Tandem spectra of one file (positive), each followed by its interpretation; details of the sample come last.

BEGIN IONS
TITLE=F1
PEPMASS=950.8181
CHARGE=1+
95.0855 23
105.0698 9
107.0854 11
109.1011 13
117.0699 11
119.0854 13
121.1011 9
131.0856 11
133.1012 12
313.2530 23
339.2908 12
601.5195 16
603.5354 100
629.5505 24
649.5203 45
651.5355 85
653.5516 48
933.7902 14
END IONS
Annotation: [M+NH4]+ of TG 58:7, C61H104O6 (rule-based lipid annotation). Only the total of carbons and double bonds is known. RT 12.3 min. Collision energy 35.
Fragment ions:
m/z 933.7902 C61H105O6+ loss of NH3
m/z 653.5516 C43H73O4+
m/z 651.5355 C43H71O4+
m/z 649.5203 C43H69O4+
m/z 629.5505 C41H73O4+
m/z 603.5354 C39H71O4+
m/z 601.5195 C39H69O4+
m/z 339.2908 C24H37N+•
m/z 313.2530 C22H33O+
m/z 133.1012 C10H13+
m/z 131.0856 C10H11+
m/z 121.1011 C9H13+
m/z 119.0854 C9H11+
m/z 117.0699 C9H9+
m/z 109.1011 C8H13+
m/z 107.0854 C8H11+
m/z 105.0698 C8H9+
m/z 95.0855 C7H11+

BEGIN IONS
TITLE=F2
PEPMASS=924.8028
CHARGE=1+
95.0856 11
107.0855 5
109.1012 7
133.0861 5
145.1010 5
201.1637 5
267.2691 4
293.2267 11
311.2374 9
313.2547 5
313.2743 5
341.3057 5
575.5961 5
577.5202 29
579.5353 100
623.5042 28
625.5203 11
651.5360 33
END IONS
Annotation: Level 3: TG 56:6 | C59H102O6 | [M+NH4]+. RT 12.6 min. Collision energy 35.
Fragment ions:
m/z 651.5360 C43H71O4+
m/z 625.5203 C41H69O4+
m/z 623.5042 C41H67O4+
m/z 579.5353 C37H71O4+
m/z 577.5202 C37H69O4+
m/z 341.3057 C21H41O3+
m/z 313.2743 C19H37O3+
m/z 311.2374 C22H31O+
m/z 293.2267 C22H29+
m/z 267.2691 C18H35O+
m/z 201.1637 C15H21+
m/z 145.1010 C11H13+
m/z 109.1012 C8H13+
m/z 107.0855 C8H11+
m/z 95.0856 C7H11+

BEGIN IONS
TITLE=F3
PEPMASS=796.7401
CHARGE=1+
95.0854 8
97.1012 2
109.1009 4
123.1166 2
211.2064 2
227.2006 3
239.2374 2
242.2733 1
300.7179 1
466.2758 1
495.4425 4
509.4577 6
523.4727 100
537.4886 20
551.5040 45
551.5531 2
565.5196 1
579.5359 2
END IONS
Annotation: triacylglycerol; TG 46:0; C49H94O6; [M+NH4]+. Sum composition; the individual chains are not resolved. RT 12.3 min. Collision energy 35.
Fragment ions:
m/z 551.5040 C35H67O4+
m/z 537.4886 C34H65O4+
m/z 523.4727 C33H63O4+
m/z 509.4577 C32H61O4+
m/z 109.1009 C8H13+
m/z 95.0854 C7H11+

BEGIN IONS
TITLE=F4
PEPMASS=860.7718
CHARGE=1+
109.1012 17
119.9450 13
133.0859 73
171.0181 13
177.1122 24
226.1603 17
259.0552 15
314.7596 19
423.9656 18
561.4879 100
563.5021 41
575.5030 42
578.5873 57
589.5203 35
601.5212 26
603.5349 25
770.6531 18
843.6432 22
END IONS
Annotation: The ion is C54H102NO6+. Class: Glycerolipids. RT 12.6 min. Collision energy 35.
Fragment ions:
m/z 603.5349 C39H71O4+
m/z 589.5203 C38H69O4+
m/z 578.5873 C38H76NO2+
m/z 575.5030 C37H67O4+
m/z 563.5021 C36H67O4+
m/z 561.4879 C36H65O4+
m/z 109.1012 C8H13+

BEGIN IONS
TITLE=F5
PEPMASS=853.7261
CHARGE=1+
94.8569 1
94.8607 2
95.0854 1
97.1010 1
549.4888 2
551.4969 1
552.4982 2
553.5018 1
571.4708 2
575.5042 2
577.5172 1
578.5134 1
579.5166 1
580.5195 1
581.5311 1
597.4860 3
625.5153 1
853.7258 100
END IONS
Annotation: C53H98NaO6+; most likely C53H98O6 as [M+Na]+. No structure assigned. Class: Glycerolipids. RT 12.4 min. Collision energy 35.
Fragment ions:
m/z 853.7258 precursor
m/z 625.5153 C39H70NaO4+
m/z 597.4860 C37H66NaO4+
m/z 581.5311 C40H69O2+
m/z 580.5195 C38H69NaO2+•
m/z 575.5042 C37H67O4+
m/z 549.4888 C35H65O4+
m/z 97.1010 C7H13+
m/z 95.0854 C7H11+

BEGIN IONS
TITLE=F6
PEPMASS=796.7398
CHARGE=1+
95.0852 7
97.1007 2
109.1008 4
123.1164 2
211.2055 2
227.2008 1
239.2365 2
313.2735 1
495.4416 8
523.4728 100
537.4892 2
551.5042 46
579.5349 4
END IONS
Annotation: Level 3: TG 46:0 | C49H94O6 | [M+NH4]+. RT 12.5 min. Collision energy 35.
Fragment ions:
m/z 551.5042 C35H67O4+
m/z 523.4728 C33H63O4+
m/z 495.4416 C31H59O4+
m/z 109.1008 C8H13+
m/z 95.0852 C7H11+

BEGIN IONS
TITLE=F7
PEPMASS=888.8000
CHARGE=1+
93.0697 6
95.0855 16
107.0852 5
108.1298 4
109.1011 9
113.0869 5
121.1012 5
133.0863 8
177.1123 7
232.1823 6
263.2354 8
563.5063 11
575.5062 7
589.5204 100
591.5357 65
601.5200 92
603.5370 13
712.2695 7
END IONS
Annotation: Lipid: TG 53:3 (C56H102O6, [M+NH4]+). RT 12.5 min. Collision energy 35.
Fragment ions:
m/z 601.5200 C39H69O4+
m/z 591.5357 C38H71O4+
m/z 589.5204 C38H69O4+
m/z 121.1012 C9H13+
m/z 109.1011 C8H13+
m/z 107.0852 C8H11+
m/z 95.0855 C7H11+
m/z 93.0697 C7H9+

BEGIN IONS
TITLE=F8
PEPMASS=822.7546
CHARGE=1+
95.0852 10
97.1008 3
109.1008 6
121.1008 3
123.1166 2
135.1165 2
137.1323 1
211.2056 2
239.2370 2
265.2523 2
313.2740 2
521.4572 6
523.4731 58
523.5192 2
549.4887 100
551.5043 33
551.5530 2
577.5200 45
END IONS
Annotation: Level 3: TG 48:1 | C51H96O6 | [M+NH4]+. RT 12.5 min. Collision energy 35.
Fragment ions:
m/z 577.5200 C37H69O4+
m/z 551.5043 C35H67O4+
m/z 549.4887 C35H65O4+
m/z 523.4731 C33H63O4+
m/z 521.4572 C33H61O4+
m/z 109.1008 C8H13+
m/z 95.0852 C7H11+

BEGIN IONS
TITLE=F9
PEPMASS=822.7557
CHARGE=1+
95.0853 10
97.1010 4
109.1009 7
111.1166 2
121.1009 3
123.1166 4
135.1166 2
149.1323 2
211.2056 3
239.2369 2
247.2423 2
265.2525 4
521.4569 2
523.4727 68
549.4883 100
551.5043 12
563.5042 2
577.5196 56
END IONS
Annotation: triacylglycerol; TG 48:1; C51H96O6; [M+NH4]+. RT 12.4 min. Collision energy 35.
Fragment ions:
m/z 577.5196 C37H69O4+
m/z 551.5043 C35H67O4+
m/z 549.4883 C35H65O4+
m/z 523.4727 C33H63O4+
m/z 109.1009 C8H13+
m/z 95.0853 C7H11+

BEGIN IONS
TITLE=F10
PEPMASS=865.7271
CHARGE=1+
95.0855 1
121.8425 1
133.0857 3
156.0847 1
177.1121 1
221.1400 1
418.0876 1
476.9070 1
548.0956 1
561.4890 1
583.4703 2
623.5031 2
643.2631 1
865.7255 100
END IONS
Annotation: Tentative composition C54H98NaO6+. RT 12.3 min. Collision energy 35.
Fragment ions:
m/z 865.7255 precursor
m/z 623.5031 C39H68NaO4+
m/z 561.4890 C36H65O4+
m/z 95.0855 C7H11+

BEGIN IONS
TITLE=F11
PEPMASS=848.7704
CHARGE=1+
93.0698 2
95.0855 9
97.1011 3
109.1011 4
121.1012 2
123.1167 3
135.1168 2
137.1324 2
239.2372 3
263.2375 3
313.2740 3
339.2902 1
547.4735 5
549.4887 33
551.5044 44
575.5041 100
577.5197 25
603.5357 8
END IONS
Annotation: triacylglycerol; TG 50:2; C53H98O6; [M+NH4]+. RT 12.5 min. Collision energy 35.
Fragment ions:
m/z 603.5357 C39H71O4+
m/z 577.5197 C37H69O4+
m/z 575.5041 C37H67O4+
m/z 551.5044 C35H67O4+
m/z 549.4887 C35H65O4+
m/z 547.4735 C35H63O4+
m/z 109.1011 C8H13+
m/z 95.0855 C7H11+

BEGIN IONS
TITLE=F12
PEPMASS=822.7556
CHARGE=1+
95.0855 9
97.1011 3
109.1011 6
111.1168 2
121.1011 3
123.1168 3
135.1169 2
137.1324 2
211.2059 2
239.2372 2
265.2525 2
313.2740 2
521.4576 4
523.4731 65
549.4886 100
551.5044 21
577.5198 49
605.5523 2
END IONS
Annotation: Level 3: TG 48:1 | C51H96O6 | [M+NH4]+. Sum composition; the individual chains are not resolved. RT 12.5 min. Collision energy 35.
Fragment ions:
m/z 577.5198 C37H69O4+
m/z 551.5044 C35H67O4+
m/z 549.4886 C35H65O4+
m/z 523.4731 C33H63O4+
m/z 521.4576 C33H61O4+
m/z 109.1011 C8H13+
m/z 95.0855 C7H11+

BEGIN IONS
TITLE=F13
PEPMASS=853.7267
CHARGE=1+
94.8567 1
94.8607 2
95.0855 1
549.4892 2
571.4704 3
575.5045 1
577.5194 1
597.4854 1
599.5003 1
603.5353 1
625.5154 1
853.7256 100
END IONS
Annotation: C53H98NaO6+; most likely C53H98O6 as [M+Na]+. No structure assigned. Class: Glycerolipids. RT 12.3 min. Collision energy 35.
Fragment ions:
m/z 853.7256 precursor
m/z 625.5154 C39H70NaO4+
m/z 603.5353 C39H71O4+
m/z 599.5003 C37H68NaO4+
m/z 597.4854 C37H66NaO4+
m/z 577.5194 C37H69O4+
m/z 575.5045 C37H67O4+
m/z 549.4892 C35H65O4+
m/z 95.0855 C7H11+

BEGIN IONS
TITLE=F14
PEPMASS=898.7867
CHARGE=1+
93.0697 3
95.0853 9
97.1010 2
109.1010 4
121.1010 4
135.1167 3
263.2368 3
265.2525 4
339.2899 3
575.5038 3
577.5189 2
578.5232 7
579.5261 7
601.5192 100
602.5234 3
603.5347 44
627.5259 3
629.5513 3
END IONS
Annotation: C57H104NO6+; most likely C57H100O6 as [M+NH4]+. No structure assigned. RT 12.4 min. Collision energy 35.
Fragment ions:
m/z 603.5347 C39H71O4+
m/z 601.5192 C39H69O4+
m/z 109.1010 C8H13+
m/z 95.0853 C7H11+

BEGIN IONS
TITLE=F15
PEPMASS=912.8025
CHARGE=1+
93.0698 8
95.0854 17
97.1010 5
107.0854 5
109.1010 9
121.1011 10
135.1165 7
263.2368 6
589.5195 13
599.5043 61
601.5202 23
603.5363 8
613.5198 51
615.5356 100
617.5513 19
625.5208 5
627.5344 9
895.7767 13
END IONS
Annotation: triacylglycerol; TG 55:5; C58H102O6; [M+NH4]+. Only the total of carbons and double bonds is known. RT 12.3 min. Collision energy 35.
Fragment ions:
m/z 895.7767 C58H103O6+ loss of NH3
m/z 627.5344 C41H71O4+
m/z 625.5208 C41H69O4+
m/z 617.5513 C40H73O4+
m/z 615.5356 C40H71O4+
m/z 613.5198 C40H69O4+
m/z 603.5363 C39H71O4+
m/z 601.5202 C39H69O4+
m/z 599.5043 C39H67O4+
m/z 589.5195 C38H69O4+
m/z 263.2368 C18H31O+
m/z 135.1165 C10H15+
m/z 121.1011 C9H13+
m/z 109.1010 C8H13+
m/z 107.0854 C8H11+
m/z 97.1010 C7H13+
m/z 95.0854 C7H11+
m/z 93.0698 C7H9+

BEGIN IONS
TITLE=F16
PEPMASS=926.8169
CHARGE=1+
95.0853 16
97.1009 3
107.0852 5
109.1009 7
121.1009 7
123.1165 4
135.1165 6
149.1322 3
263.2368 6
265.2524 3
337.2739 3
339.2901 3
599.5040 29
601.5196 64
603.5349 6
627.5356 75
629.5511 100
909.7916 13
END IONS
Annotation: Lipid: TG 56:5 (C59H104O6, [M+NH4]+). RT 12.5 min. Collision energy 35.
Fragment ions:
m/z 909.7916 C59H105O6+ loss of NH3
m/z 629.5511 C41H73O4+
m/z 627.5356 C41H71O4+
m/z 603.5349 C39H71O4+
m/z 601.5196 C39H69O4+
m/z 599.5040 C39H67O4+
m/z 263.2368 C18H31O+
m/z 135.1165 C10H15+
m/z 123.1165 C9H15+
m/z 121.1009 C9H13+
m/z 109.1009 C8H13+
m/z 107.0852 C8H11+
m/z 95.0853 C7H11+

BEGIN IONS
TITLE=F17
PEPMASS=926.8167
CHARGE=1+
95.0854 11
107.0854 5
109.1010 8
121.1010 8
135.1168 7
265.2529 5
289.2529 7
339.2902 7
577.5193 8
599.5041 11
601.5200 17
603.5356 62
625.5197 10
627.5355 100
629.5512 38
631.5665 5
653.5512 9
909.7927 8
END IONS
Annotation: triacylglycerol; TG 56:5; C59H104O6; [M+NH4]+. RT 12.6 min. Collision energy 35.
Fragment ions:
m/z 909.7927 C59H105O6+ loss of NH3
m/z 653.5512 C43H73O4+
m/z 631.5665 C41H75O4+
m/z 629.5512 C41H73O4+
m/z 627.5355 C41H71O4+
m/z 625.5197 C41H69O4+
m/z 603.5356 C39H71O4+
m/z 601.5200 C39H69O4+
m/z 599.5041 C39H67O4+
m/z 577.5193 C37H69O4+
m/z 339.2902 C21H39O3+
m/z 289.2529 C20H33O+
m/z 265.2529 C18H33O+
m/z 135.1168 C10H15+
m/z 121.1010 C9H13+
m/z 109.1010 C8H13+
m/z 107.0854 C8H11+
m/z 95.0854 C7H11+

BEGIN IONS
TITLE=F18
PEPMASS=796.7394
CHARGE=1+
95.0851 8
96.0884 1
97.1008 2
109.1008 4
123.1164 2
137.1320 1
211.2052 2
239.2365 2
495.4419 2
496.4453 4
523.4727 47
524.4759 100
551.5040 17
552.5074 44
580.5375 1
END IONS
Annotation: triacylglycerol; TG 46:0; C49H94O6; [M+NH4]+. RT 12.4 min. Collision energy 35.
Fragment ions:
m/z 551.5040 C35H67O4+
m/z 523.4727 C33H63O4+
m/z 95.0851 C7H11+

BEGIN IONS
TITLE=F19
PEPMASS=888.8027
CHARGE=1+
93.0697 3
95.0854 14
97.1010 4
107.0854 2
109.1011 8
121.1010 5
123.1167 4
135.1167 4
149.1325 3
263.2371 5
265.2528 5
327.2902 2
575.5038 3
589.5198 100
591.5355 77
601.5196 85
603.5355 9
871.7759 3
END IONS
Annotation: [M+NH4]+ of TG 53:3, C56H102O6 (rule-based lipid annotation). Sum composition; the individual chains are not resolved. RT 12.6 min. Collision energy 35.
Fragment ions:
m/z 603.5355 C39H71O4+
m/z 601.5196 C39H69O4+
m/z 591.5355 C38H71O4+
m/z 589.5198 C38H69O4+
m/z 265.2528 C18H33O+
m/z 263.2371 C18H31O+
m/z 135.1167 C10H15+
m/z 121.1010 C9H13+
m/z 109.1011 C8H13+
m/z 97.1010 C7H13+
m/z 95.0854 C7H11+

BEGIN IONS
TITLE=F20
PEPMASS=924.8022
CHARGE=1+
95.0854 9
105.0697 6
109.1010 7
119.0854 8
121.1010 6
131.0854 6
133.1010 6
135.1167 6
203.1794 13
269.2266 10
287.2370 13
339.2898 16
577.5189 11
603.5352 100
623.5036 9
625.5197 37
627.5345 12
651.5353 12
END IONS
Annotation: C59H106NO6+; most likely C59H102O6 as [M+NH4]+. No structure assigned. Class: Glycerolipids. RT 12.4 min. Collision energy 35.
Fragment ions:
m/z 651.5353 C43H71O4+
m/z 627.5345 C41H71O4+
m/z 625.5197 C41H69O4+
m/z 623.5036 C41H67O4+
m/z 603.5352 C39H71O4+
m/z 577.5189 C37H69O4+
m/z 339.2898 C21H39O3+
m/z 287.2370 C20H31O+
m/z 269.2266 C20H29+
m/z 203.1794 C15H23+
m/z 135.1167 C10H15+
m/z 133.1010 C10H13+
m/z 131.0854 C10H11+
m/z 121.1010 C9H13+
m/z 119.0854 C9H11+
m/z 109.1010 C8H13+
m/z 105.0697 C8H9+
m/z 95.0854 C7H11+

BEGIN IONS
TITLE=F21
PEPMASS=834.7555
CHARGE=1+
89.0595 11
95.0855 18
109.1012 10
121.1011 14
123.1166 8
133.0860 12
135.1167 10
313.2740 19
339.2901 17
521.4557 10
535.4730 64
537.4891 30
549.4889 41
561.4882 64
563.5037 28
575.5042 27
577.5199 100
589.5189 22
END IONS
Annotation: Lipid: TG 49:2 (C52H96O6, [M+NH4]+). Sum composition; the individual chains are not resolved. RT 12.3 min. Collision energy 35.
Fragment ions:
m/z 589.5189 C38H69O4+
m/z 577.5199 C37H69O4+
m/z 575.5042 C37H67O4+
m/z 563.5037 C36H67O4+
m/z 561.4882 C36H65O4+
m/z 549.4889 C35H65O4+
m/z 537.4891 C34H65O4+
m/z 535.4730 C34H63O4+
m/z 521.4557 C33H61O4+
m/z 339.2901 C21H39O3+
m/z 313.2740 C19H37O3+
m/z 135.1167 C10H15+
m/z 123.1166 C9H15+
m/z 121.1011 C9H13+
m/z 109.1012 C8H13+
m/z 95.0855 C7H11+

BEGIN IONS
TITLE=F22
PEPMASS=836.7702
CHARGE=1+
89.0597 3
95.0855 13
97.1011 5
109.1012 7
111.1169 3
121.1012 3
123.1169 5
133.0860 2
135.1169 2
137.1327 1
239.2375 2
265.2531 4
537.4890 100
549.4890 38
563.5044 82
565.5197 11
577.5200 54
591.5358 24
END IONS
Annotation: [M+NH4]+ of TG 49:1, C52H98O6 (rule-based lipid annotation). RT 12.5 min. Collision energy 35.
Fragment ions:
m/z 591.5358 C38H71O4+
m/z 577.5200 C37H69O4+
m/z 565.5197 C36H69O4+
m/z 563.5044 C36H67O4+
m/z 549.4890 C35H65O4+
m/z 537.4890 C34H65O4+
m/z 123.1169 C9H15+
m/z 109.1012 C8H13+
m/z 97.1011 C7H13+
m/z 95.0855 C7H11+

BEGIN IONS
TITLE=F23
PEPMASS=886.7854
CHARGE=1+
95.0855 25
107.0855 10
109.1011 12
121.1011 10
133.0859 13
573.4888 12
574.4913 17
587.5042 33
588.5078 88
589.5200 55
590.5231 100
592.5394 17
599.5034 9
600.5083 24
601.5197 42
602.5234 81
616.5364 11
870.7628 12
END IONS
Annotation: Level 3: TG 53:4 | C56H100O6 | [M+NH4]+. RT 12.4 min. Collision energy 35.
Fragment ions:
m/z 601.5197 C39H69O4+
m/z 599.5034 C39H67O4+
m/z 589.5200 C38H69O4+
m/z 587.5042 C38H67O4+
m/z 573.4888 C37H65O4+
m/z 121.1011 C9H13+
m/z 109.1011 C8H13+
m/z 107.0855 C8H11+
m/z 95.0855 C7H11+

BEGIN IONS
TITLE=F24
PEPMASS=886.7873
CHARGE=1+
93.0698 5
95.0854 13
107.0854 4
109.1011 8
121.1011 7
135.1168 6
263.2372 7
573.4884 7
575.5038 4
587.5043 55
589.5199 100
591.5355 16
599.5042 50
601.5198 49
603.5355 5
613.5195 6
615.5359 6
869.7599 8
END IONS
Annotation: triacylglycerol; TG 53:4; C56H100O6; [M+NH4]+. RT 12.3 min. Collision energy 35.
Fragment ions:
m/z 869.7599 C56H101O6+ loss of NH3
m/z 615.5359 C40H71O4+
m/z 613.5195 C40H69O4+
m/z 603.5355 C39H71O4+
m/z 601.5198 C39H69O4+
m/z 599.5042 C39H67O4+
m/z 591.5355 C38H71O4+
m/z 589.5199 C38H69O4+
m/z 587.5043 C38H67O4+
m/z 575.5038 C37H67O4+
m/z 573.4884 C37H65O4+
m/z 263.2372 C18H31O+
m/z 135.1168 C10H15+
m/z 121.1011 C9H13+
m/z 109.1011 C8H13+
m/z 107.0854 C8H11+
m/z 95.0854 C7H11+
m/z 93.0698 C7H9+

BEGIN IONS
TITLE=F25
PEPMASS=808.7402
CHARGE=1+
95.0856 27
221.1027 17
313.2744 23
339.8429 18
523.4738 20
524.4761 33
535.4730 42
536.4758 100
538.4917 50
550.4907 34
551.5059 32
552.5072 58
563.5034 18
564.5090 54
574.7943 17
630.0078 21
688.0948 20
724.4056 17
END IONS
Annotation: triacylglycerol; TG 47:1; C50H94O6; [M+NH4]+. RT 12.3 min. Collision energy 35.
Fragment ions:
m/z 563.5034 C36H67O4+
m/z 535.4730 C34H63O4+
m/z 523.4738 C33H63O4+
m/z 313.2744 C19H37O3+
m/z 221.1027 C9H17O6+
m/z 95.0856 C7H11+

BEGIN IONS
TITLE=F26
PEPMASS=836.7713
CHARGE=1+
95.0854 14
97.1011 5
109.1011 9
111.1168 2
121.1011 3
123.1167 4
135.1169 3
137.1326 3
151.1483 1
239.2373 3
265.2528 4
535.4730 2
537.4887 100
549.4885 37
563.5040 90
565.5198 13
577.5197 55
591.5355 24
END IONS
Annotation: Level 3: TG 49:1 | C52H98O6 | [M+NH4]+. Sum composition; the individual chains are not resolved. RT 12.6 min. Collision energy 35.
Fragment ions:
m/z 591.5355 C38H71O4+
m/z 577.5197 C37H69O4+
m/z 565.5198 C36H69O4+
m/z 563.5040 C36H67O4+
m/z 549.4885 C35H65O4+
m/z 537.4887 C34H65O4+
m/z 265.2528 C18H33O+
m/z 123.1167 C9H15+
m/z 109.1011 C8H13+
m/z 97.1011 C7H13+
m/z 95.0854 C7H11+

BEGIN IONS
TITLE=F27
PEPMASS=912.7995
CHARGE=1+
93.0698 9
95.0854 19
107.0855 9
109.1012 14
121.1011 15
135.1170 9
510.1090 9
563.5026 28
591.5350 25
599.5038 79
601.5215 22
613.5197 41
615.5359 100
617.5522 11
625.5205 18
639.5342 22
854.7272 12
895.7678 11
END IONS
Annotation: C58H106NO6+; most likely C58H102O6 as [M+NH4]+. No structure assigned. Class: Glycerolipids. RT 12.4 min. Collision energy 35.
Fragment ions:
m/z 639.5342 C42H71O4+
m/z 625.5205 C41H69O4+
m/z 617.5522 C40H73O4+
m/z 615.5359 C40H71O4+
m/z 613.5197 C40H69O4+
m/z 599.5038 C39H67O4+
m/z 591.5350 C38H71O4+
m/z 563.5026 C36H67O4+
m/z 135.1170 C10H15+
m/z 121.1011 C9H13+
m/z 109.1012 C8H13+
m/z 107.0855 C8H11+
m/z 95.0854 C7H11+
m/z 93.0698 C7H9+

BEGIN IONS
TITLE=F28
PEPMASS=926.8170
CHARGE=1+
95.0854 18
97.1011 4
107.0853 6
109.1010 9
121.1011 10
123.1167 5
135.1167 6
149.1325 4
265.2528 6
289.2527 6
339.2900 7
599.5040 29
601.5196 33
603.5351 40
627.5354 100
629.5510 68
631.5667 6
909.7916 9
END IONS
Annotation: Lipid: TG 56:5 (C59H104O6, [M+NH4]+). RT 12.5 min. Collision energy 35.
Fragment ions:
m/z 909.7916 C59H105O6+ loss of NH3
m/z 631.5667 C41H75O4+
m/z 629.5510 C41H73O4+
m/z 627.5354 C41H71O4+
m/z 603.5351 C39H71O4+
m/z 601.5196 C39H69O4+
m/z 599.5040 C39H67O4+
m/z 339.2900 C21H39O3+
m/z 289.2527 C20H33O+
m/z 265.2528 C18H33O+
m/z 135.1167 C10H15+
m/z 123.1167 C9H15+
m/z 121.1011 C9H13+
m/z 109.1010 C8H13+
m/z 107.0853 C8H11+
m/z 97.1011 C7H13+
m/z 95.0854 C7H11+

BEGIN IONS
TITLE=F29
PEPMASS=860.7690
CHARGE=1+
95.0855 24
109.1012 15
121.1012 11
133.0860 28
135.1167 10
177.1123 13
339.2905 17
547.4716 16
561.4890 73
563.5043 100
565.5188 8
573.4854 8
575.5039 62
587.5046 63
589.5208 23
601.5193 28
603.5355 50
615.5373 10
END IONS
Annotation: Lipid: TG 51:3 (C54H98O6, [M+NH4]+). RT 12.4 min. Collision energy 35.
Fragment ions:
m/z 603.5355 C39H71O4+
m/z 601.5193 C39H69O4+
m/z 589.5208 C38H69O4+
m/z 587.5046 C38H67O4+
m/z 575.5039 C37H67O4+
m/z 573.4854 C37H65O4+
m/z 565.5188 C36H69O4+
m/z 563.5043 C36H67O4+
m/z 561.4890 C36H65O4+
m/z 547.4716 C35H63O4+
m/z 339.2905 C24H37N+•
m/z 135.1167 C10H15+
m/z 121.1012 C9H13+
m/z 109.1012 C8H13+
m/z 95.0855 C7H11+

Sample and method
Organism or sample type: Homo sapiens
Instrument: Obitrap ID-X Tribrid
Study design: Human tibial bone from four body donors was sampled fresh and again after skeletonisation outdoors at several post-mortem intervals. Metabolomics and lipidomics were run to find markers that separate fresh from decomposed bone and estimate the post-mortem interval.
Decomposition stage: Fresh
Method: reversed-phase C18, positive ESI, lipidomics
Material: tibial bone
Clinical group: deceased body donor
Time: 2-10 days (fresh, pre-placement)
Data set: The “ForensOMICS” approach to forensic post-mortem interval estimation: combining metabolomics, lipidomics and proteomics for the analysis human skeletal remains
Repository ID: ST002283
